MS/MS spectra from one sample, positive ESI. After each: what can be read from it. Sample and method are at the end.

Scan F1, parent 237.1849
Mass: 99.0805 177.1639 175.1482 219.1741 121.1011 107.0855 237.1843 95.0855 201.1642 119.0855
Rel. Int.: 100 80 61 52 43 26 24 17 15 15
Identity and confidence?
Ion formula C15H25O2+; adduct and structure open. Confidence 1.00. Observed at 5.4 min.
Peak formulas, by exact mass: 237.1843 C15H25O2+ (precursor); 219.1741 C15H23O+ (loss of H2O); 201.1642 C15H21+ (loss of 2 H2O); 177.1639 C13H21+ (loss of C2H4O2); 175.1482 C13H19+ (loss of C2H6O2); 121.1011 C9H13+ (loss of C6H12O2); 119.0855 C9H11+ (loss of C6H14O2); 107.0855 C8H11+ (loss of C7H14O2); 99.0805 C6H11O+ (loss of C9H14O); 95.0855 C7H11+ (loss of C8H14O2)

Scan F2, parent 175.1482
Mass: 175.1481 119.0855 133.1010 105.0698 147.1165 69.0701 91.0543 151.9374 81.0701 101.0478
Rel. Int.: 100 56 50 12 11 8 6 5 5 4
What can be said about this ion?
Ion formula C13H19+; adduct and structure open. Confidence 1.00. Observed at 5.4 min.
Peak formulas, by exact mass: 175.1481 C13H19+ (precursor); 147.1165 C11H15+ (loss of C2H4); 133.1010 C10H13+ (loss of C3H6); 119.0855 C9H11+ (loss of C4H8); 105.0698 C8H9+ (loss of C5H10); 91.0543 C7H7+ (loss of C6H12); 81.0701 C6H9+ (loss of C7H10); 69.0701 C5H9+ (loss of C8H10)

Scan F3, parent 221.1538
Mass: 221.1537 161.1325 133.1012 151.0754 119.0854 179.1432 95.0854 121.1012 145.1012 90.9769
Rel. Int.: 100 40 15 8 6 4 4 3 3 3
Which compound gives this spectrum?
Ion formula C14H21O2+; adduct and structure open. Confidence 1.00. Observed at 5.4 min.
Peak formulas, by exact mass: 221.1537 C14H21O2+ (precursor); 179.1432 C12H19O+ (loss of C2H2O); 161.1325 C12H17+ (loss of C2H4O2); 151.0754 C9H11O2+ (loss of C5H10); 145.1012 C11H13+ (loss of C3H8O2); 133.1012 C10H13+ (loss of C4H8O2); 121.1012 C9H13+ (loss of C5H8O2); 119.0854 C9H11+ (loss of C5H10O2); 95.0854 C7H11+ (loss of C7H10O2)

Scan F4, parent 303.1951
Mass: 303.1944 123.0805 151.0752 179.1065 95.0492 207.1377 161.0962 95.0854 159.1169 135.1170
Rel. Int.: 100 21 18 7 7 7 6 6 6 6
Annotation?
Ion formula C19H27O3+; adduct and structure open. Confidence 1.00. Observed at 5.5 min.
Peak formulas, by exact mass: 303.1944 C19H27O3+ (precursor); 207.1377 C13H19O2+ (loss of C6H8O); 179.1065 C11H15O2+ (loss of C8H12O); 161.0962 C11H13O+ (loss of C8H14O2); 159.1169 C12H15+ (loss of C7H12O3); 151.0752 C9H11O2+ (loss of C10H16O); 135.1170 C10H15+ (loss of C9H12O3); 123.0805 C8H11O+ (loss of C11H16O2); 95.0854 C7H11+; 95.0492 C6H7O+

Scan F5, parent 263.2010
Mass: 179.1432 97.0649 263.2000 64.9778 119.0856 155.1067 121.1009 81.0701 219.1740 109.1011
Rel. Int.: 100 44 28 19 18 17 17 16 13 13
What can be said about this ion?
Ion formula C17H27O2+; adduct and structure open. Confidence 0.99. Observed at 5.5 min.
Peak formulas, by exact mass: 263.2000 C17H27O2+ (precursor); 219.1740 C15H23O+ (loss of C2H4O); 179.1432 C12H19O+ (loss of C5H8O); 155.1067 C9H15O2+ (loss of C8H12); 121.1009 C9H13+ (loss of C8H14O2); 119.0856 C9H11+ (loss of C8H16O2); 109.1011 C8H13+ (loss of C9H14O2); 97.0649 C6H9O+ (loss of C11H18O); 81.0701 C6H9+ (loss of C11H18O2)

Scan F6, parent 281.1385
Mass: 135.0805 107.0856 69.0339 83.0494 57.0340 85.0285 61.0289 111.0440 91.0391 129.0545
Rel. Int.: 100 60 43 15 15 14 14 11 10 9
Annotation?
Ion formula C15H21O5+; adduct and structure open. Confidence 1.00. Observed at 5.5 min.
Chance of each structure for C15H22O6 [M+H-H2O]+: Cc1ccc(C2OC(CO)C(O)C(C(O)CO)O2)cc1C (0.27); Cc1ccc(C2OCC(O)C(C(O)C(O)CO)O2)cc1C (0.09); Cc1ccc(C2OCC(O)C(C(O)C(O)CO)O2)c(C)c1 (0.07); other (0.57)
Peak formulas, by exact mass: 135.0805 C9H11O+ (loss of C6H10O4); 129.0545 C6H9O3+ (loss of C9H12O2); 111.0440 C6H7O2+ (loss of C9H14O3); 107.0856 C8H11+ (loss of C7H10O5); 91.0391 C3H7O3+ (loss of C12H14O2); 85.0285 C4H5O2+ (loss of C11H16O3); 83.0494 C5H7O+ (loss of C10H14O4); 69.0339 C4H5O+; 61.0289 C2H5O2+; 57.0340 C3H5O+

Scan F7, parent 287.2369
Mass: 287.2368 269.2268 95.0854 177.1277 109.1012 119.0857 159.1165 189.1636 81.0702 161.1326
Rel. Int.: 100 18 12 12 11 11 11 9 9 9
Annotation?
Ion formula C20H31O+; adduct and structure open. Confidence 1.00. Observed at 5.5 min.
Peak formulas, by exact mass: 287.2368 C20H31O+ (precursor); 269.2268 C20H29+ (loss of H2O); 189.1636 C14H21+ (loss of C6H10O); 177.1277 C12H17O+ (loss of C8H14); 161.1326 C12H17+ (loss of C8H14O); 159.1165 C12H15+ (loss of C8H16O); 119.0857 C9H11+ (loss of C11H20O); 109.1012 C8H13+ (loss of C12H18O); 95.0854 C7H11+ (loss of C13H20O); 81.0702 C6H9+

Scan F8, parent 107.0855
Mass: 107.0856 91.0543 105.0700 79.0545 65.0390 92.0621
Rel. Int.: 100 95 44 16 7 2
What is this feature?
Ion formula C8H11+; adduct and structure open. Confidence 1.00. Observed at 5.6 min.
Peak formulas, by exact mass: 107.0856 C8H11+ (precursor); 91.0543 C7H7+ (loss of CH4); 79.0545 C6H7+ (loss of C2H4); 65.0390 C5H5+ (loss of C3H6)

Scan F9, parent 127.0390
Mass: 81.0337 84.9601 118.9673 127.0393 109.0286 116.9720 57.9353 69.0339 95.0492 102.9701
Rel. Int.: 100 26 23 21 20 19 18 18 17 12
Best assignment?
Ion formula C6H7O3+; adduct and structure open. Confidence 1.00. Observed at 5.6 min.
Peak formulas, by exact mass: 127.0393 C6H7O3+ (precursor); 109.0286 C6H5O2+ (loss of H2O); 81.0337 C5H5O+ (loss of CH2O2); 69.0339 C4H5O+ (loss of C2H2O2)

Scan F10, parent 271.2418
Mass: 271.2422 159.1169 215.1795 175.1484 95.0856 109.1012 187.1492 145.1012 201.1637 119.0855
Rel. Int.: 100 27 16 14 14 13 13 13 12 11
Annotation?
Ion formula C20H31+; adduct and structure open. Confidence 1.00. Observed at 5.6 min.
Peak formulas, by exact mass: 271.2422 C20H31+ (precursor); 215.1795 C16H23+ (loss of C4H8); 201.1637 C15H21+ (loss of C5H10); 175.1484 C13H19+ (loss of C7H12); 159.1169 C12H15+ (loss of C8H16); 145.1012 C11H13+ (loss of C9H18); 119.0855 C9H11+ (loss of C11H20); 109.1012 C8H13+ (loss of C12H18); 95.0856 C7H11+ (loss of C13H20)

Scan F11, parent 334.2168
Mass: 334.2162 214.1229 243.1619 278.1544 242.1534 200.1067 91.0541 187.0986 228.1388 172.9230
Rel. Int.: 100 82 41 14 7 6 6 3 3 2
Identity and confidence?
Ion C23H28NO+, likely [M+H]+ of C23H27NO; structure open. Confidence 0.91. Observed at 5.7 min.
Peak formulas, by exact mass: 334.2162 C23H28NO+ (precursor); 278.1544 C19H20NO+ (loss of C4H8); 243.1619 C16H21NO+•; 242.1534 C16H20NO+ (loss of C7H8); 214.1229 C14H16NO+ (loss of C9H12); 200.1067 C13H14NO+ (loss of C10H14); 91.0541 C7H7+

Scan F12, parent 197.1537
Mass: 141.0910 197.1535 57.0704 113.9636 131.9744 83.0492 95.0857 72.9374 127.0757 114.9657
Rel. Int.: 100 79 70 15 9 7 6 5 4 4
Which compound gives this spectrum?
Ion C12H21O2+, likely [M+H]+ of C12H20O2; structure open. Confidence 0.96. Observed at 5.8 min.
Chance of each structure for C12H20O2 [M+H]+: 2-tert-butyl-5,5-dimethylcyclohexane-1,3-dione, CC1(C)CC(=O)C(C(C)(C)C)C(=O)C1 (0.44); 5,5-dimethyl-3-(2-methylpropoxy)cyclohex-2-en-1-one, CC(C)COC1=CC(=O)CC(C)(C)C1 (0.06); other (0.50)
Peak formulas, by exact mass: 197.1535 C12H21O2+ (precursor); 141.0910 C8H13O2+ (loss of C4H8); 95.0857 C7H11+ (loss of C5H10O2); 83.0492 C5H7O+ (loss of C7H14O); 57.0704 C4H9+ (loss of C8H12O2)

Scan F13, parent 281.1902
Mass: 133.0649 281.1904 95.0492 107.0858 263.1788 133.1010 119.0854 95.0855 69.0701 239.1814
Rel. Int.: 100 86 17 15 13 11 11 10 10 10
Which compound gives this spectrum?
Ion formula C20H25O+; adduct and structure open. Confidence 0.98. Observed at 5.9 min.
Peak formulas, by exact mass: 281.1904 C20H25O+ (precursor); 263.1788 C20H23+ (loss of H2O); 133.1010 C10H13+ (loss of C10H12O); 133.0649 C9H9O+ (loss of C11H16); 119.0854 C9H11+ (loss of C11H14O); 107.0858 C8H11+ (loss of C12H14O); 95.0855 C7H11+ (loss of C13H14O); 95.0492 C6H7O+ (loss of C14H18); 69.0701 C5H9+

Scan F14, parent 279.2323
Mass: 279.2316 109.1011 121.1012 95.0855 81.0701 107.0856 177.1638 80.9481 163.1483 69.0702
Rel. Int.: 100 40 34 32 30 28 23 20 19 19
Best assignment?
Ion formula C18H31O2+; adduct and structure open. Confidence 0.99. Observed at 5.9 min.
Peak formulas, by exact mass: 279.2316 C18H31O2+ (precursor); 177.1638 C13H21+ (loss of C5H10O2); 163.1483 C12H19+ (loss of C6H12O2); 121.1012 C9H13+ (loss of C9H18O2); 109.1011 C8H13+ (loss of C10H18O2); 107.0856 C8H11+ (loss of C10H20O2); 95.0855 C7H11+ (loss of C11H20O2); 81.0701 C6H9+ (loss of C12H22O2); 69.0702 C5H9+

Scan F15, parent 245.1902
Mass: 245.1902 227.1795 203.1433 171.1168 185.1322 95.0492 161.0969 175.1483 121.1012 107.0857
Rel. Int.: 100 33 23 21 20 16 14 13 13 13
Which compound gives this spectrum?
Ion formula C17H25O+; adduct and structure open. Confidence 0.99. Observed at 6.0 min.
Peak formulas, by exact mass: 245.1902 C17H25O+ (precursor); 227.1795 C17H23+ (loss of H2O); 203.1433 C14H19O+ (loss of C3H6); 185.1322 C14H17+ (loss of C3H8O); 175.1483 C13H19+ (loss of C4H6O); 171.1168 C13H15+ (loss of C4H10O); 161.0969 C11H13O+ (loss of C6H12); 121.1012 C9H13+ (loss of C8H12O); 107.0857 C8H11+ (loss of C9H14O); 95.0492 C6H7O+ (loss of C11H18)

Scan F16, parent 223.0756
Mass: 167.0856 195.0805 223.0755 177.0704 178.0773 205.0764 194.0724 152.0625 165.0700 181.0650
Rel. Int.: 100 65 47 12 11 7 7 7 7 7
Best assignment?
Ion formula C15H11O2+; adduct and structure open. Confidence 1.00. Observed at 6.3 min.
Peak formulas, by exact mass: 223.0755 C15H11O2+ (precursor); 195.0805 C14H11O+ (loss of CO); 181.0650 C13H9O+ (loss of C2H2O); 178.0773 C14H10+•; 177.0704 C14H9+ (loss of CH2O2); 167.0856 C13H11+ (loss of C2O2); 165.0700 C13H9+ (loss of C2H2O2)

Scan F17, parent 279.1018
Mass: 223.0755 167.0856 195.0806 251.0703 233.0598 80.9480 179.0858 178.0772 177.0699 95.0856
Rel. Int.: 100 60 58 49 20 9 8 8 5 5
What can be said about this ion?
Ion formula C18H15O3+; adduct and structure open. Confidence 1.00. Observed at 6.3 min.
Peak formulas, by exact mass: 251.0703 C16H11O3+ (loss of C2H4); 233.0598 C16H9O2+ (loss of C2H6O); 223.0755 C15H11O2+ (loss of C3H4O); 195.0806 C14H11O+ (loss of C4H4O2); 179.0858 C14H11+ (loss of C4H4O3); 177.0699 C14H9+ (loss of C4H6O3); 167.0856 C13H11+ (loss of C5H4O3)

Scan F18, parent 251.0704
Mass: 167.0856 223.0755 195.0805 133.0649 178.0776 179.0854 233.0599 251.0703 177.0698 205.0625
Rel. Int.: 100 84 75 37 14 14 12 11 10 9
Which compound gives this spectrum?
Ion formula C16H11O3+; adduct and structure open. Confidence 1.00. Observed at 6.3 min.
Peak formulas, by exact mass: 251.0703 C16H11O3+ (precursor); 233.0599 C16H9O2+ (loss of H2O); 223.0755 C15H11O2+ (loss of CO); 195.0805 C14H11O+ (loss of C2O2); 179.0854 C14H11+ (loss of C2O3); 178.0776 C14H10+•; 177.0698 C14H9+ (loss of C2H2O3); 167.0856 C13H11+ (loss of C3O3)

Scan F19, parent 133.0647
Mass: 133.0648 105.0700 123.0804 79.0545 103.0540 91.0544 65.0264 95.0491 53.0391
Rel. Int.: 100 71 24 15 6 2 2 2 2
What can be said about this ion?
Ion formula C9H9O+; adduct and structure open. Confidence 1.00. Observed at 6.4 min.
Peak formulas, by exact mass: 133.0648 C9H9O+ (precursor); 105.0700 C8H9+ (loss of CO); 103.0540 C8H7+ (loss of CH2O); 79.0545 C6H7+ (loss of C3H2O)

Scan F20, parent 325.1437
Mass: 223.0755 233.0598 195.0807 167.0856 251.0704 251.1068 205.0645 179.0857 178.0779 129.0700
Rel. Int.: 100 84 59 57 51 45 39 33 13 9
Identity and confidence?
Ion C20H21O4+, likely [M+H]+ of C20H20O4; structure open. Confidence 0.97. Observed at 6.4 min.
Chance of each structure for C20H20O4 [M+H]+: diethyl (E)-2,3-diphenylbut-2-enedioate, CCOC(=O)C(=C(C(=O)OCC)c1ccccc1)c1ccccc1 (0.34); other (0.66)
Peak formulas, by exact mass: 251.1068 C17H15O2+ (loss of C3H6O2); 251.0704 C16H11O3+ (loss of C4H10O); 223.0755 C15H11O2+ (loss of C5H10O2); 205.0645 C15H9O+ (loss of C5H12O3); 195.0807 C14H11O+ (loss of C6H10O3); 179.0857 C14H11+ (loss of C6H10O4); 178.0779 C14H10+•; 167.0856 C13H11+ (loss of C7H10O4); 129.0700 C10H9+ (loss of C10H12O4)

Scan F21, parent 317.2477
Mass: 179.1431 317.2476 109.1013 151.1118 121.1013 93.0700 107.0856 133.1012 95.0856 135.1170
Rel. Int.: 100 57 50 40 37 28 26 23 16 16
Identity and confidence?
Ion formula C21H33O2+; adduct and structure open. Confidence 0.99. Observed at 6.5 min.
Peak formulas, by exact mass: 317.2476 C21H33O2+ (precursor); 179.1431 C12H19O+ (loss of C9H14O); 151.1118 C10H15O+ (loss of C11H18O); 135.1170 C10H15+ (loss of C11H18O2); 133.1012 C10H13+ (loss of C11H20O2); 121.1013 C9H13+ (loss of C12H20O2); 109.1013 C8H13+; 107.0856 C8H11+; 95.0856 C7H11+; 93.0700 C7H9+

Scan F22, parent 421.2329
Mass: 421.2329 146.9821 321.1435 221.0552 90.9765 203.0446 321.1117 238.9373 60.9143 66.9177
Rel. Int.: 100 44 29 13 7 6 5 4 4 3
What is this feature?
Ion C18H39NaO7P+, likely [M+Na]+ of C18H39O7P; structure open. Confidence 0.98. Observed at 6.5 min.
Chance of each structure for C18H39O7P [M+Na]+: Tri(butoxyethyl)phosphate, CCCCOCCOP(=O)(OCCOCCCC)OCCOCCCC (0.17); other (0.83)
Peak formulas, by exact mass: 421.2329 C18H39NaO7P+ (precursor); 321.1435 C12H27NaO6P+ (loss of C6H12O); 221.0552 C6H15NaO5P+; 203.0446 C6H13NaO4P+; 146.9821 C2H5NaO4P+

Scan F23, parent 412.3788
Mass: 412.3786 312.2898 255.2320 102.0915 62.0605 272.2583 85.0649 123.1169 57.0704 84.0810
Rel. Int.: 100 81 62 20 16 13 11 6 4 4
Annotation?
Ion C25H50NO3+, likely [M+H]+ of C25H49NO3; structure open. Confidence 0.90. Observed at 6.5 min.
Chance of each structure for C25H49NO3 [M+H]+: CCCCCCCCCCCCCC(=O)OCCN1C(C)(C)CC(O)CC1(C)C (in silico) (0.18); other (0.82)
Peak formulas, by exact mass: 412.3786 C25H50NO3+ (precursor); 312.2898 C19H38NO2+ (loss of C6H12O); 272.2583 C16H34NO2+ (loss of C9H16O); 255.2320 C16H31O2+ (loss of C9H19NO); 123.1169 C9H15+; 102.0915 C5H12NO+; 85.0649 C5H9O+; 84.0810 C5H10N+; 62.0605 C2H8NO+; 57.0704 C4H9+

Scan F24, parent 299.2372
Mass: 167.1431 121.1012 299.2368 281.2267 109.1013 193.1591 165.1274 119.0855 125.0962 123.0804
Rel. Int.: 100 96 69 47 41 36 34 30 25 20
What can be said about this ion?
Ion formula C21H31O+; adduct and structure open. Confidence 1.00. Observed at 6.9 min.
Peak formulas, by exact mass: 299.2368 C21H31O+ (precursor); 281.2267 C21H29+ (loss of H2O); 193.1591 C13H21O+ (loss of C8H10); 167.1431 C11H19O+ (loss of C10H12); 165.1274 C11H17O+ (loss of C10H14); 125.0962 C8H13O+ (loss of C13H18); 123.0804 C8H11O+ (loss of C13H20); 121.1012 C9H13+ (loss of C12H18O); 119.0855 C9H11+ (loss of C12H20O); 109.1013 C8H13+ (loss of C13H18O)

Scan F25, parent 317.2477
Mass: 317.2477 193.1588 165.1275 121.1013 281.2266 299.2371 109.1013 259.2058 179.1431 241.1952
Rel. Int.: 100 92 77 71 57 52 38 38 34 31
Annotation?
Ion formula C21H33O2+; adduct and structure open. Confidence 1.00. Observed at 6.9 min.
Peak formulas, by exact mass: 317.2477 C21H33O2+ (precursor); 299.2371 C21H31O+ (loss of H2O); 281.2266 C21H29+ (loss of 2 H2O); 259.2058 C18H27O+ (loss of C3H6O); 241.1952 C18H25+ (loss of C3H8O2); 193.1588 C13H21O+ (loss of C8H12O); 179.1431 C12H19O+ (loss of C9H14O); 165.1275 C11H17O+ (loss of C10H16O); 121.1013 C9H13+ (loss of C12H20O2); 109.1013 C8H13+

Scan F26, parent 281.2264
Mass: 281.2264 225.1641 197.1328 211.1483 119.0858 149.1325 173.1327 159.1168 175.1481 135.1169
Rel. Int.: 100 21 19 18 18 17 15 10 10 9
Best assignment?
Ion formula C21H29+; adduct and structure open. Confidence 0.99. Observed at 6.9 min.
Peak formulas, by exact mass: 281.2264 C21H29+ (precursor); 225.1641 C17H21+ (loss of C4H8); 211.1483 C16H19+ (loss of C5H10); 197.1328 C15H17+ (loss of C6H12); 175.1481 C13H19+ (loss of C8H10); 173.1327 C13H17+ (loss of C8H12); 159.1168 C12H15+ (loss of C9H14); 149.1325 C11H17+ (loss of C10H12); 135.1169 C10H15+ (loss of C11H14); 119.0858 C9H11+ (loss of C12H18)

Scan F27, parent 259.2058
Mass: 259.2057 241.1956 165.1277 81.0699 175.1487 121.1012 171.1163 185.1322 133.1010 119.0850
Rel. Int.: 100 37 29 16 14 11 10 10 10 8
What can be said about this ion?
Ion formula C18H27O+; adduct and structure open. Confidence 1.00. May be an in-source fragment of F25. Observed at 6.9 min.
Peak formulas, by exact mass: 259.2057 C18H27O+ (precursor); 241.1956 C18H25+ (loss of H2O); 185.1322 C14H17+ (loss of C4H10O); 175.1487 C13H19+ (loss of C5H8O); 171.1163 C13H15+ (loss of C5H12O); 165.1277 C11H17O+ (loss of C7H10); 133.1010 C10H13+ (loss of C8H14O); 121.1012 C9H13+ (loss of C9H14O); 119.0850 C9H11+ (loss of C9H16O); 81.0699 C6H9+ (loss of C12H18O)

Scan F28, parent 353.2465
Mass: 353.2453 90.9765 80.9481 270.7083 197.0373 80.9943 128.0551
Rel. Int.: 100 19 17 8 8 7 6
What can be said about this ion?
Unknown. Observed at 7.2 min.

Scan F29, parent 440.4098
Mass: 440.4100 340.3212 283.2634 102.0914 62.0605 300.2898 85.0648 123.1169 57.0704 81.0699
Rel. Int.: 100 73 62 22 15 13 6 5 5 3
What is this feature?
Ion C27H54NO3+, likely [M+H]+ of C27H53NO3; structure open. Confidence 0.98. Observed at 7.3 min.
Chance of each structure for C27H53NO3 [M+H]+: CCCCCCCCCCCCCCCC(=O)OCCN1C(C)(C)CC(O)CC1(C)C (in silico) (0.20); other (0.80)
Peak formulas, by exact mass: 440.4100 C27H54NO3+ (precursor); 340.3212 C21H42NO2+ (loss of C6H12O); 300.2898 C18H38NO2+ (loss of C9H16O); 283.2634 C18H35O2+ (loss of C9H19NO); 123.1169 C9H15+; 102.0914 C5H12NO+; 85.0648 C5H9O+; 62.0605 C2H8NO+; 57.0704 C4H9+

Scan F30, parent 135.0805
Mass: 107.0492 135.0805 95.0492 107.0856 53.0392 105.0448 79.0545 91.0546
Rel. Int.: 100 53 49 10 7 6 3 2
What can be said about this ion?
Ion formula C9H11O+; adduct and structure open. Confidence 1.00. Observed at 7.4 min.
Peak formulas, by exact mass: 135.0805 C9H11O+ (precursor); 107.0856 C8H11+ (loss of CO); 107.0492 C7H7O+ (loss of C2H4); 95.0492 C6H7O+ (loss of C3H4); 53.0392 C4H5+ (loss of C5H6O)

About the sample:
Source given for the study: environmental samples
Mass spectrometer: Q Exactive
Method: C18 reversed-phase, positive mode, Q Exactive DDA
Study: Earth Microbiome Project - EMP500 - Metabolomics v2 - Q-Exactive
